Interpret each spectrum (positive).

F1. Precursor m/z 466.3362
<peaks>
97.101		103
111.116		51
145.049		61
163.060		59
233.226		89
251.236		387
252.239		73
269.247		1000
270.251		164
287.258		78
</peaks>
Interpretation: Ion C23H48NO8+, likely [M+NH4]+ of C23H44O8; structure open. Retention 335 s.

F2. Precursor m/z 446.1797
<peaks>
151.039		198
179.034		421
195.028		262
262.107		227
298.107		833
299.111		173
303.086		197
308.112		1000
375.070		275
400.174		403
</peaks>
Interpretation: Assigned ions: 400.174 C22H26NO6+, 308.112 C15H18NO6+, 298.107 C17H16NO4+. Ion formula C23H28NO8+; adduct and structure open. Retention 230 s.

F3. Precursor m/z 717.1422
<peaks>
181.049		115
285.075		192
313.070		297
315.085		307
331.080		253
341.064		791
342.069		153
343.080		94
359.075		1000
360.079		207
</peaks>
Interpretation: Ion formula C36H29O16+; adduct and structure open. Retention 224 s.

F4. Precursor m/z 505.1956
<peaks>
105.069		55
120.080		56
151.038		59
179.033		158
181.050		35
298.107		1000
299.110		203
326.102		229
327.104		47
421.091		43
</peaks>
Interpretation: Fragment formulas: 326.102 C18H16NO5+, 298.107 C17H16NO4+, 151.038 C8H7O3+, 120.080 C8H10N+, 105.069 C8H9+. Ion C28H29N2O7+, likely [M+H]+ of C28H28N2O7; structure open. Class: Carboxylic acids and derivatives. Retention 266 s.
Ranked candidates for C28H28N2O7 [M+H]+: COC(=O)C(Cc1ccccc1)NC(=O)C(Cc1ccccc1)N1Cc2c(O)c(O)c(O)c(C)c2C1=O (in silico), p=0.12; COC(=O)C(Cc1ccccc1)NC(=O)C(Cc1ccccc1)N1Cc2c(C)c(O)c(O)c(O)c2C1=O (in silico), p=0.07; none of these, p=0.81

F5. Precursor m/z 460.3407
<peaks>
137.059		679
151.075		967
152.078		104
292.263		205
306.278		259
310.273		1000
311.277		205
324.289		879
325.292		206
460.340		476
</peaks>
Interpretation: Ion formula C28H46NO4+; adduct and structure open. Retention 343 s.

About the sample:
Source given for the study: culture-fungus
Mass spectrometer: maXis
Run details: medium: rice; material: fungal culture extract on rice medium; method: maXis QTOF LC-MS
Dataset: Deep Sea Marine Fungus VLC Fractions
Keywords: Fungus, Marine, Solid media, Extracts
Accession: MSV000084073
